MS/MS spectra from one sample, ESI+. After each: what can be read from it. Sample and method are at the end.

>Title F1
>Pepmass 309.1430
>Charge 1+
72.0804 : 3 [C4H10N+]
84.0802 : 6 [C5H10N+]
86.0959 : 5 [C5H12N+]
124.0749 : 3 [C7H10NO+]
136.0747 : 3 [C8H10NO+]
146.0802 : 5 [C6H12NO3+]
246.1108 : 3 [C14H16NO3+ loss of CH5NO2]
247.1427 : 3 [C14H19N2O2+ loss of CH2O3]
249.1223 : 4 [C13H17N2O3+ loss of C2H4O2]
259.1064 : 4 [C14H15N2O3+ loss of CH6O2]
263.0987 : 4
263.1372 : 4 [C14H19N2O3+ loss of CH2O2]
273.1209 : 5 [C15H17N2O3+ loss of 2 H2O]
277.1166 : 8 [C14H17N2O4+ loss of CH4O]
291.0954 : 14
291.1324 : 21 [C15H19N2O4+ loss of H2O]
292.1163 : 5 [C15H18NO5+ loss of NH3]
309.1430 : 100 [C15H21N2O5+ (precursor)]
$$$$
The ion is C15H21N2O5+. Estimated probability 0.99. Retention time: 203 s.

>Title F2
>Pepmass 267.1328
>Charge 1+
70.0648 : 4 [C4H8N+]
84.0439 : 3 [C4H6NO+]
84.0803 : 3 [C5H10N+]
86.0959 : 6 [C5H12N+]
112.0750 : 3 [C6H10NO+]
124.0749 : 6 [C7H10NO+]
161.0949 : 3 [C11H13O+]
167.0802 : 4 [C8H11N2O2+]
203.0668 : 3
204.1002 : 4 [C12H14NO2+ loss of CH5NO2]
207.1144 : 4
221.1285 : 7 [C12H17N2O2+ loss of CH2O2]
222.1106 : 5 [C12H16NO3+ loss of CH3NO]
235.1068 : 7 [C12H15N2O3+ loss of CH4O]
249.0870 : 7
249.1225 : 22 [C13H17N2O3+ loss of H2O]
250.1054 : 11 [C13H16NO4+ loss of NH3]
267.1331 : 100 [C13H19N2O4+ (precursor)]
$$$$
The ion is C13H19N2O4+. Estimated probability 0.91. Retention time: 206 s.

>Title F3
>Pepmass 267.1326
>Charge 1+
86.0957 : 3 [C5H12N+]
99.0434 : 3 [C5H7O2+]
120.0800 : 13 [C8H10N+]
136.0748 : 6 [C8H10NO+]
179.0685 : 5
196.0957 : 7 [C10H14NO3+ loss of C3H5NO]
203.1186 : 3 [C12H15N2O+ loss of CH2O2 + H2O]
207.0761 : 8 [C10H11N2O3+ loss of C3H8O]
207.1122 : 3 [C11H15N2O2+ loss of C2H4O2]
221.1280 : 6 [C12H17N2O2+ loss of CH2O2]
222.1109 : 4 [C12H16NO3+ loss of CH3NO]
231.1117 : 16 [C13H15N2O2+ loss of 2 H2O]
235.1057 : 5 [C12H15N2O3+ loss of CH4O]
249.0850 : 3
249.1220 : 42 [C13H17N2O3+ loss of H2O]
249.1601 : 3
250.1053 : 7 [C13H16NO4+ loss of NH3]
267.1327 : 100 [C13H19N2O4+ (precursor)]
$$$$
Ion C13H19N2O4+, likely [M+H]+ of C13H18N2O4; structure open. Estimated probability 0.71. Retention time: 217 s.
Structure candidates for C13H18N2O4 [M+H]+, most likely first: 0.08 jenamidine B, CC(=CC(C)O)C1=CC(=O)N2CCCC(=O)C2(O)N1; 0.06 2-(4-aminobutanoylamino)-3-(4-hydroxyphenyl)propanoic acid, NCCCC(=O)NC(Cc1ccc(O)cc1)C(=O)O; 0.86 other

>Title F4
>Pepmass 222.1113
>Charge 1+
72.0804 : 2
84.0802 : 3
86.0959 : 2
91.0536 : 17 [C7H7+]
130.0853 : 4 [C6H12NO2+ loss of C6H4O]
147.0669 : 5
148.0743 : 3
161.0823 : 8
162.0895 : 2
176.1058 : 52 [C11H14NO+ loss of CH2O2]
178.1213 : 2
189.0770 : 2
190.0845 : 2
194.1155 : 2
204.0644 : 3
204.1005 : 85 [C12H14NO2+ loss of H2O]
204.1382 : 2
222.1110 : 100 [C12H16NO3+ (precursor)]
$$$$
The ion is C12H16NO3+. Estimated probability 0.92. Retention time: 204 s.

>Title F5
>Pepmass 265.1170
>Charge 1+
72.0804 : 5 [C4H10N+]
86.0958 : 5 [C5H12N+]
120.0800 : 61 [C8H10N+]
147.0795 : 5 [C10H11O+]
162.1026 : 7 [C11H14O+•]
163.1105 : 7 [C11H15O+]
174.0777 : 4
191.1184 : 4 [C11H15N2O+ loss of C2H2O3]
203.1171 : 9 [C12H15N2O+ loss of CH2O3]
219.1138 : 11
219.1472 : 3
229.0968 : 5 [C13H13N2O2+ loss of 2 H2O]
233.0914 : 6 [C12H13N2O3+ loss of CH4O]
233.1268 : 5
237.1219 : 20 [C12H17N2O3+ loss of CO]
247.1065 : 42 [C13H15N2O3+ loss of H2O]
247.1427 : 15
265.1171 : 100 [C13H17N2O4+ (precursor)]
$$$$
The ion is C13H17N2O4+. May be an in-source fragment. Estimated probability 0.99. Retention time: 226 s.

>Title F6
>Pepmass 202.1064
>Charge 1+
70.0648 : 10 [C4H8N+]
84.0438 : 7 [C4H6NO+]
85.0278 : 16 [C4H5O2+]
107.0484 : 11 [C7H7O+ loss of C2H9NO3]
110.0593 : 8 [C6H8NO+ loss of C3H8O3]
111.0433 : 6 [C6H7O2+ loss of C3H9NO2]
121.0640 : 37 [C8H9O+ loss of CH7NO3]
124.0750 : 7 [C7H10NO+ loss of C2H6O3]
125.0589 : 11 [C7H9O2+ loss of C2H7NO2]
128.0698 : 9 [C6H10NO2+ loss of C3H6O2]
139.0745 : 13 [C8H11O2+ loss of CH5NO2]
142.0854 : 14 [C7H12NO2+ loss of C2H4O2]
149.0588 : 57 [C9H9O2+ loss of 2 H2O + NH3]
167.0692 : 20 [C9H11O3+ loss of H2O + NH3]
170.0799 : 8 [C8H12NO3+ loss of CH4O]
174.0894 : 5
185.0797 : 100 [C9H13O4+ loss of NH3]
202.1052 : 14 [C9H16NO4+ (precursor)]
$$$$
The ion is C9H16NO4+. Estimated probability 0.97. Retention time: 225 s.

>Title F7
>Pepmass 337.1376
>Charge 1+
70.0649 : 4 [C4H8N+]
84.0440 : 4 [C4H6NO+]
86.0958 : 5 [C5H12N+]
120.0800 : 12 [C8H10N+]
263.0993 : 3
273.1180 : 4
275.1370 : 4 [C15H19N2O3+ loss of CH2O3]
277.1164 : 6 [C14H17N2O4+ loss of C2H4O2]
291.0924 : 5
291.1304 : 7
293.1479 : 4 [C15H21N2O4+ loss of CO2]
301.1131 : 4
305.1107 : 8 [C15H17N2O5+ loss of CH4O]
319.0869 : 7
319.1260 : 21 [C16H19N2O5+ loss of H2O]
319.1631 : 5
320.1095 : 7
337.1373 : 100 [C16H21N2O6+ (precursor)]
$$$$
The ion is C16H21N2O6+. Estimated probability 0.99. Retention time: 204 s.

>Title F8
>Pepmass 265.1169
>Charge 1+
70.0647 : 2 [C4H8N+]
72.0805 : 3 [C4H10N+]
86.0958 : 5 [C5H12N+]
159.0796 : 2 [C11H11O+]
173.0947 : 2 [C12H13O+ loss of CH4N2O3]
203.1180 : 3 [C12H15N2O+ loss of CH2O3]
205.0996 : 3
219.1119 : 4 [C12H15N2O2+ loss of CH2O2]
220.0955 : 4 [C12H14NO3+ loss of CH3NO]
221.1276 : 3 [C12H17N2O2+ loss of CO2]
229.0960 : 24 [C13H13N2O2+ loss of 2 H2O]
230.0798 : 2 [C13H12NO3+ loss of H2O + NH3]
233.0912 : 7 [C12H13N2O3+ loss of CH4O]
233.1270 : 4
247.1064 : 51 [C13H15N2O3+ loss of H2O]
247.1430 : 14
248.0899 : 8 [C13H14NO4+ loss of NH3]
265.1171 : 100 [C13H17N2O4+ (precursor)]
$$$$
The ion is C13H17N2O4+. Estimated probability 0.99. Retention time: 219 s.

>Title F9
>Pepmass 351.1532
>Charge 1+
86.0959 : 6 [C5H12N+]
120.0799 : 4 [C8H10N+]
215.1048 : 4 [C14H15O2+]
273.1205 : 5 [C12H19NO6+•]
287.0928 : 5
287.1312 : 4
289.1519 : 4
291.1308 : 5
301.1155 : 9 [C16H17N2O4+ loss of CH6O2]
305.1064 : 7
305.1467 : 5 [C16H21N2O4+ loss of CH2O2]
315.0884 : 4
315.1271 : 5
319.1266 : 19 [C16H19N2O5+ loss of CH4O]
333.1025 : 12
333.1421 : 25 [C17H21N2O5+ loss of H2O]
334.1276 : 4 [C17H20NO6+ loss of NH3]
351.1534 : 100 [C17H23N2O6+ (precursor)]
$$$$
The ion is C17H23N2O6+. Estimated probability 0.99. Retention time: 225 s.

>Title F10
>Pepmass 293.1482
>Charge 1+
70.0649 : 2 [C4H8N+]
86.0959 : 3 [C5H12N+]
113.0589 : 3 [C6H9O2+]
124.0749 : 2 [C7H10NO+]
136.0749 : 2 [C8H10NO+]
173.0948 : 2 [C12H13O+]
205.0984 : 3
231.1478 : 4 [C14H19N2O+ loss of CH2O3]
247.1055 : 4 [C13H15N2O3+ loss of C2H6O]
247.1423 : 5 [C14H19N2O2+ loss of CH2O2]
248.1266 : 2 [C14H18NO3+ loss of CH3NO]
257.1275 : 4 [C15H17N2O2+ loss of 2 H2O]
261.0860 : 2
261.1219 : 4 [C14H17N2O3+ loss of CH4O]
275.1005 : 9
275.1370 : 12 [C15H19N2O3+ loss of H2O]
276.1186 : 2
293.1485 : 100 [C15H21N2O4+ (precursor)]
$$$$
The ion is C15H21N2O4+. Estimated probability 1.00. Retention time: 203 s.

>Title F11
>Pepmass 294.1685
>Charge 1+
70.0648 : 3 [C4H8N+]
83.0599 : 3
84.0439 : 5 [C4H6NO+]
86.0958 : 4 [C5H12N+]
90.0544 : 2 [C3H8NO2+]
120.0801 : 29 [C8H10N+]
147.0755 : 3
166.0852 : 4 [C9H12NO2+]
177.1015 : 3
201.0646 : 3
205.0967 : 3
231.1125 : 2
248.0890 : 2
276.0856 : 3
276.1295 : 7
276.1591 : 3 [C16H22NO3+ loss of H2O]
277.1168 : 5
294.1682 : 100 [C16H24NO4+ (precursor)]
$$$$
The ion is C16H24NO4+. Likely class: Carboxylic acids and derivatives. Estimated probability 0.99. Retention time: 205 s.

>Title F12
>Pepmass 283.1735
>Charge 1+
89.0591 : 100 [C4H9O2+]
133.0851 : 33 [C6H13O3+]
177.1112 : 6 [C8H17O4+]
283.1693 : 13
$$$$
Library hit: Hexaethylene glycol; C12H26O7; [M+H]+; OCCOCCOCCOCCOCCOCCO. A positional isomer or stereoisomer could give the same spectrum. Retention time: 214 s.

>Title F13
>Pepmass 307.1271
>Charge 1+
70.0648 : 4 [C4H8N+]
86.0959 : 3 [C5H12N+]
104.0254 : 3 [C7H4O+•]
173.0950 : 3 [C12H13O+]
201.0888 : 3
215.1022 : 3 [C9H15N2O4+ loss of C6H4O]
245.1265 : 3 [C14H17N2O2+ loss of CH2O3]
247.1079 : 6 [C13H15N2O3+ loss of C2H4O2]
257.0903 : 9 [C14H13N2O3+ loss of CH6O2]
261.1233 : 7 [C14H17N2O3+ loss of CH2O2]
262.1047 : 3
263.1370 : 4 [C14H19N2O3+ loss of CO2]
275.1009 : 28 [C14H15N2O4+ loss of CH4O]
279.1333 : 3 [C14H19N2O4+ loss of CO]
289.1156 : 17 [C15H17N2O4+ loss of H2O]
289.1522 : 5
290.1007 : 3 [C15H16NO5+ loss of NH3]
307.1265 : 100 [C15H19N2O5+ (precursor)]
$$$$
The ion is C15H19N2O5+. Estimated probability 1.00. Retention time: 221 s.

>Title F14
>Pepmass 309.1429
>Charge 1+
70.0648 : 4 [C4H8N+]
72.0805 : 4 [C4H10N+]
84.0802 : 5 [C5H10N+]
86.0959 : 5 [C5H12N+]
223.1062 : 5 [C11H15N2O3+ loss of C4H6O2]
246.1113 : 4 [C14H16NO3+ loss of CH5NO2]
247.1434 : 4 [C14H19N2O2+ loss of CH2O3]
249.1221 : 6 [C13H17N2O3+ loss of C2H4O2]
263.0982 : 4
263.1377 : 6 [C14H19N2O3+ loss of CH2O2]
264.1199 : 3
273.1207 : 5
274.1057 : 4 [C15H16NO4+ loss of H2O + NH3]
277.1172 : 4 [C14H17N2O4+ loss of CH4O]
291.0952 : 11
291.1320 : 26 [C15H19N2O4+ loss of H2O]
292.1165 : 8 [C15H18NO5+ loss of NH3]
309.1429 : 100 [C15H21N2O5+ (precursor)]
$$$$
The ion is C15H21N2O5+. Estimated probability 0.99. Retention time: 210 s.

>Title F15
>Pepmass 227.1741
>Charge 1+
69.0695 : 4 [C5H9+]
70.0648 : 1
79.0538 : 1 [C6H7+]
86.0958 : 2 [C5H12N+]
96.0801 : 21 [C6H10N+]
97.0642 : 2 [C6H9O+]
113.1065 : 4 [C6H13N2+]
114.0906 : 16 [C6H12NO+]
115.0744 : 1
167.0689 : 1
181.0842 : 1
209.1635 : 21 [C12H21N2O+ loss of H2O]
210.1474 : 1 [C12H20NO2+ loss of NH3]
227.1738 : 100 [C12H23N2O2+ (precursor)]
$$$$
The ion is C12H23N2O2+. Estimated probability 0.99. Retention time: 208 s.

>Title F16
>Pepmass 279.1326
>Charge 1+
70.0648 : 3 [C4H8N+]
72.0804 : 2 [C4H10N+]
86.0959 : 4 [C5H12N+]
149.0227 : 2 [C8H5O3+]
166.0523 : 3 [C11H6N2+•]
203.1162 : 2 [C12H15N2O+ loss of C2H4O3]
207.1129 : 2 [C11H15N2O2+ loss of C3H4O2]
216.1000 : 2 [C13H14NO2+ loss of CH5NO2]
219.1151 : 2
229.0957 : 8 [C13H13N2O2+ loss of CH6O2]
233.1280 : 9 [C13H17N2O2+ loss of CH2O2]
234.1103 : 2 [C13H16NO3+ loss of CH3NO]
235.1427 : 3 [C13H19N2O2+ loss of CO2]
247.1064 : 8 [C13H15N2O3+ loss of CH4O]
261.0853 : 3
261.1219 : 17 [C14H17N2O3+ loss of H2O]
262.1060 : 4 [C14H16NO4+ loss of NH3]
279.1332 : 100 [C14H19N2O4+ (precursor)]
$$$$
The ion is C14H19N2O4+. Estimated probability 0.91. Retention time: 203 s.

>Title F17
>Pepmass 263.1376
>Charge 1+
86.0960 : 2 [C5H12N+]
87.0435 : 2 [C4H7O2+]
88.0387 : 2 [C3H6NO2+]
144.0799 : 6 [C10H10N+]
158.0954 : 13 [C11H12N+]
174.0902 : 5 [C11H12NO+ loss of C3H7NO2]
185.1063 : 4 [C12H13N2+ loss of C2H6O3]
189.0879 : 2
198.0775 : 3
203.1200 : 2
213.1008 : 30 [C13H13N2O+ loss of CH6O2]
216.1008 : 12 [C13H14NO2+ loss of CH5NO]
230.1036 : 2
231.1113 : 14 [C13H15N2O2+ loss of CH4O]
245.0899 : 5
245.1268 : 24 [C14H17N2O2+ loss of H2O]
246.1114 : 2 [C14H16NO3+ loss of NH3]
263.1376 : 100 [C14H19N2O3+ (precursor)]
$$$$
The ion is C14H19N2O3+. Estimated probability 1.00. Retention time: 220 s.

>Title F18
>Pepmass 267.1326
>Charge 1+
56.0495 : 5 [C3H6N+]
58.0650 : 3 [C3H8N+]
74.0596 : 45 [C3H8NO+]
84.0438 : 4 [C4H6NO+]
86.0958 : 5 [C5H12N+]
120.0800 : 15 [C8H10N+]
124.0750 : 4 [C7H10NO+]
166.0853 : 22 [C9H12NO2+]
175.0736 : 3
207.1135 : 4 [C11H15N2O2+ loss of C2H4O2]
217.0960 : 8 [C12H13N2O2+ loss of CH6O2]
221.1280 : 8 [C12H17N2O2+ loss of CH2O2]
222.1109 : 4 [C12H16NO3+ loss of CH3NO]
235.1063 : 23 [C12H15N2O3+ loss of CH4O]
249.0855 : 6
249.1221 : 19 [C13H17N2O3+ loss of H2O]
250.1053 : 7 [C13H16NO4+ loss of NH3]
267.1326 : 100 [C13H19N2O4+ (precursor)]
$$$$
The ion is C13H19N2O4+. Likely class: Carboxylic acids and derivatives. Estimated probability 1.00. Retention time: 211 s.

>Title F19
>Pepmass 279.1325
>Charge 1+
70.0648 : 2 [C4H8N+]
86.0959 : 4 [C5H12N+]
124.0750 : 2 [C7H10NO+]
149.0224 : 2 [C8H5O3+]
159.0792 : 2 [C11H11O+]
163.0855 : 18 [C9H11N2O+]
166.0517 : 3 [C11H6N2+•]
216.1008 : 3 [C13H14NO2+ loss of CH5NO2]
219.1126 : 3 [C12H15N2O2+ loss of C2H4O2]
233.1297 : 4
234.1101 : 3
235.1437 : 3 [C13H19N2O2+ loss of CO2]
244.0958 : 2 [C14H14NO3+ loss of H2O + NH3]
247.1062 : 11 [C13H15N2O3+ loss of CH4O]
261.0854 : 3
261.1218 : 23 [C14H17N2O3+ loss of H2O]
262.1058 : 4 [C14H16NO4+ loss of NH3]
279.1339 : 100 [C14H19N2O4+ (precursor)]
$$$$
The ion is C14H19N2O4+. Estimated probability 0.95. Retention time: 216 s.

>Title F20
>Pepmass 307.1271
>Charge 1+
70.0648 : 3 [C4H8N+]
86.0959 : 3 [C5H12N+]
123.0796 : 3 [C8H11O+]
124.0752 : 3 [C7H10NO+]
173.0956 : 3 [C12H13O+]
245.1275 : 8 [C14H17N2O2+ loss of CH2O3]
247.1087 : 3 [C13H15N2O3+ loss of C2H4O2]
261.1211 : 6 [C14H17N2O3+ loss of CH2O2]
262.1052 : 3 [C14H16NO4+ loss of CH3NO]
263.1375 : 4 [C14H19N2O3+ loss of CO2]
271.1072 : 7 [C15H15N2O3+ loss of 2 H2O]
275.1011 : 5 [C14H15N2O4+ loss of CH4O]
279.1335 : 2 [C14H19N2O4+ loss of CO]
289.0792 : 3
289.1164 : 22 [C15H17N2O4+ loss of H2O]
289.1532 : 5
290.1014 : 3 [C15H16NO5+ loss of NH3]
307.1272 : 100 [C15H19N2O5+ (precursor)]
$$$$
The ion is C15H19N2O5+. Estimated probability 0.99. Retention time: 204 s.

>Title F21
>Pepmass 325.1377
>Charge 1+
70.0648 : 5 [C4H8N+]
124.0751 : 5 [C7H10NO+]
140.0698 : 6 [C7H10NO2+]
235.1423 : 4 [C13H19N2O2+ loss of C2H2O4]
237.0873 : 6 [C11H13N2O4+ loss of C4H8O2]
261.1215 : 7 [C14H17N2O3+ loss of CH2O2 + H2O]
262.1067 : 4 [C14H16NO4+ loss of CH5NO2]
265.1168 : 9 [C13H17N2O4+ loss of C2H4O2]
275.1012 : 6 [C14H15N2O4+ loss of CH6O2]
279.1319 : 15 [C14H19N2O4+ loss of CH2O2]
289.1168 : 13 [C15H17N2O4+ loss of 2 H2O]
290.1005 : 4 [C15H16NO5+ loss of H2O + NH3]
293.1117 : 8 [C14H17N2O5+ loss of CH4O]
307.0883 : 7
307.1267 : 41 [C15H19N2O5+ loss of H2O]
307.1642 : 5
308.1108 : 9 [C15H18NO6+ loss of NH3]
325.1377 : 100 [C15H21N2O6+ (precursor)]
$$$$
The ion is C15H21N2O6+. Estimated probability 0.99. Retention time: 205 s.

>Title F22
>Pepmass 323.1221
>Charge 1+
69.0331 : 4 [C4H5O+]
72.0804 : 5 [C4H10N+]
86.0959 : 7 [C5H12N+]
234.1110 : 4 [C13H16NO3+ loss of C2H3NO3]
247.1068 : 4 [C13H15N2O3+ loss of C2H4O3]
259.1031 : 5 [C11H17NO6+•]
261.1231 : 4 [C14H17N2O3+ loss of CH2O3]
263.1006 : 9 [C13H15N2O4+ loss of C2H4O2]
277.1153 : 12
278.1002 : 4 [C14H16NO5+ loss of CH3NO]
279.1321 : 5 [C14H19N2O4+ loss of CO2]
287.0990 : 8
291.0953 : 9 [C14H15N2O5+ loss of CH4O]
291.1314 : 7
305.1103 : 32 [C15H17N2O5+ loss of H2O]
305.1472 : 16
306.0954 : 6 [C15H16NO6+ loss of NH3]
323.1214 : 100 [C15H19N2O6+ (precursor)]
$$$$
The ion is C15H19N2O6+. Estimated probability 0.99. Retention time: 210 s.

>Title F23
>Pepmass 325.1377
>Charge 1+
70.0648 : 6 [C4H8N+]
124.0751 : 6 [C7H10NO+]
207.0758 : 10 [C10H11N2O3+]
218.1161 : 5 [C13H16NO2+]
247.1080 : 6 [C13H15N2O3+ loss of C2H6O3]
261.1234 : 7 [C14H17N2O3+ loss of CH2O2 + H2O]
262.1059 : 7 [C14H16NO4+ loss of CH5NO2]
265.1167 : 8 [C13H17N2O4+ loss of C2H4O2]
279.1319 : 13 [C14H19N2O4+ loss of CH2O2]
280.1163 : 6 [C14H18NO5+ loss of CH3NO]
289.1144 : 8
290.0997 : 6 [C15H16NO5+ loss of H2O + NH3]
293.1118 : 15 [C14H17N2O5+ loss of CH4O]
307.0892 : 8
307.1265 : 42 [C15H19N2O5+ loss of H2O]
307.1641 : 8
308.1114 : 10 [C15H18NO6+ loss of NH3]
325.1373 : 100 [C15H21N2O6+ (precursor)]
$$$$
The ion is C15H21N2O6+. Estimated probability 1.00. Retention time: 212 s.

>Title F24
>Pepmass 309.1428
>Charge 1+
84.0801 : 3 [C5H10N+]
86.0959 : 6 [C5H12N+]
88.0387 : 6 [C3H6NO2+]
124.0750 : 4 [C7H10NO+]
180.0675 : 5 [C12H8N2+•]
246.1112 : 5 [C14H16NO3+ loss of CH5NO2]
247.1427 : 4 [C14H19N2O2+ loss of CH2O3]
249.1216 : 4 [C13H17N2O3+ loss of C2H4O2]
259.1063 : 4 [C14H15N2O3+ loss of CH6O2]
263.0988 : 3
263.1373 : 6 [C14H19N2O3+ loss of CH2O2]
264.1222 : 4 [C14H18NO4+ loss of CH3NO]
273.1208 : 6 [C15H17N2O3+ loss of 2 H2O]
277.1170 : 10 [C14H17N2O4+ loss of CH4O]
291.0952 : 9
291.1321 : 26 [C15H19N2O4+ loss of H2O]
292.1164 : 9 [C15H18NO5+ loss of NH3]
309.1429 : 100 [C15H21N2O5+ (precursor)]
$$$$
The ion is C15H21N2O5+. Estimated probability 1.00. Retention time: 215 s.

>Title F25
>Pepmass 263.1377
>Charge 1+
72.0804 : 2 [C4H10N+]
74.0597 : 2 [C3H8NO+]
86.0958 : 4 [C5H12N+]
115.0381 : 2 [C5H7O3+]
175.0740 : 1 [C11H11O2+ loss of C3H8N2O]
189.1037 : 2
200.1059 : 1 [C13H14NO+ loss of CH5NO2]
203.0835 : 2
203.1183 : 3 [C12H15N2O+ loss of C2H4O2]
217.0969 : 1 [C12H13N2O2+ loss of C2H6O]
217.1344 : 3 [C13H17N2O+ loss of CH2O2]
219.1121 : 2 [C12H15N2O2+ loss of C2H4O]
231.1113 : 20 [C13H15N2O2+ loss of CH4O]
235.1423 : 1 [C13H19N2O2+ loss of CO]
245.0906 : 9
245.1271 : 18 [C14H17N2O2+ loss of H2O]
246.1106 : 1 [C14H16NO3+ loss of NH3]
263.1380 : 100 [C14H19N2O3+ (precursor)]
$$$$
The ion is C14H19N2O3+. Estimated probability 0.99. Retention time: 207 s.

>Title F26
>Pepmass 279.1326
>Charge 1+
86.0959 : 2 [C5H12N+]
149.0223 : 1 [C8H5O3+]
177.1018 : 2 [C10H13N2O+]
202.1214 : 9 [C13H16NO+ loss of CH3NO3]
217.1352 : 2
219.1131 : 2 [C12H15N2O2+ loss of C2H4O2]
229.0950 : 2 [C13H13N2O2+ loss of CH6O2]
230.1161 : 3
233.1302 : 2
234.1109 : 2 [C13H16NO3+ loss of CH3NO]
235.1428 : 2 [C13H19N2O2+ loss of CO2]
247.1066 : 7 [C13H15N2O3+ loss of CH4O]
261.0850 : 3
261.1219 : 23 [C14H17N2O3+ loss of H2O]
261.1571 : 2
262.1065 : 2 [C14H16NO4+ loss of NH3]
262.1422 : 16
279.1324 : 100 [C14H19N2O4+ (precursor)]
$$$$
The ion is C14H19N2O4+. Estimated probability 0.90. Retention time: 209 s.

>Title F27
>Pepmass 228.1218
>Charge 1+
80.0489 : 8 [C5H6N+]
95.0849 : 14 [C7H11+]
100.1115 : 12 [C6H14N+]
101.1147 : 13
119.0849 : 12 [C9H11+]
122.0957 : 100 [C8H12N+]
123.0797 : 8 [C8H11O+]
133.1004 : 10 [C10H13+ loss of CH5NO4]
136.1113 : 23 [C9H14N+ loss of C2H4O4]
150.0904 : 11 [C9H12NO+ loss of C2H6O3]
154.0855 : 10 [C8H12NO2+ loss of C3H6O2]
154.1215 : 19 [C9H16NO+ loss of C2H2O3]
168.1008 : 8 [C9H14NO2+ loss of C2H4O2]
182.1165 : 87 [C10H16NO2+ loss of CH2O2]
196.0953 : 7 [C10H14NO3+ loss of CH4O]
210.1118 : 9 [C11H16NO3+ loss of H2O]
210.1471 : 19
228.1211 : 64 [C11H18NO4+ (precursor)]
$$$$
Ion C11H18NO4+, likely [M+H]+ of C11H17NO4; structure open. Likely class: Carboxylic acids and derivatives. Estimated probability 0.86. Retention time: 223 s.
Structure candidates for C11H17NO4 [M+H]+, most likely first: 0.15 C=C(C)C1CNC(C(=O)O)C1CC(=O)OC (in silico); 0.85 other

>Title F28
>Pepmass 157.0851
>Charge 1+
53.9391 : 5
55.0178 : 5 [C3H3O+]
67.0539 : 4 [C5H7+ loss of C3H6O3]
69.0696 : 7 [C5H9+ loss of C3H4O3]
79.0537 : 39 [C6H7+ loss of C2H6O3]
83.0486 : 4
93.0693 : 79 [C7H9+ loss of CH2O2 + H2O]
95.0486 : 4
95.0849 : 7 [C7H11+ loss of CH2O3]
97.0642 : 100 [C6H9O+ loss of C2H4O2]
111.0433 : 4
111.0797 : 52 [C7H11O+ loss of CH2O2]
121.0640 : 26 [C8H9O+ loss of 2 H2O]
125.0589 : 4
126.9546 : 4
139.0745 : 65 [C8H11O2+ loss of H2O]
144.9651 : 4
157.0851 : 6 [C8H13O3+ (precursor)]
$$$$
The ion is C8H13O3+. Estimated probability 1.00. Retention time: 226 s.

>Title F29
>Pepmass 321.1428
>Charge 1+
70.0648 : 2 [C4H8N+]
72.0804 : 2 [C4H10N+]
86.0959 : 2 [C5H12N+]
159.0791 : 2 [C11H11O+]
232.0946 : 2
243.1108 : 2 [C14H15N2O2+ loss of C2H6O3]
259.1425 : 5 [C15H19N2O2+ loss of CH2O3]
261.1192 : 2
262.2160 : 2
271.1051 : 2
275.0962 : 3
275.1353 : 4
277.1529 : 2 [C15H21N2O3+ loss of CO2]
289.1165 : 9 [C15H17N2O4+ loss of CH4O]
303.0938 : 6
303.1318 : 21 [C16H19N2O4+ loss of H2O]
304.1164 : 2 [C16H18NO5+ loss of NH3]
321.1420 : 100 [C16H21N2O5+ (precursor)]
$$$$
The ion is C16H21N2O5+. Estimated probability 1.00. Retention time: 210 s.

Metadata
Source given for the study: environmental samples
This injection: material: algae extract 5% in marine DOM; method: laboratory 16; extract: PPL solid-phase extraction
Project: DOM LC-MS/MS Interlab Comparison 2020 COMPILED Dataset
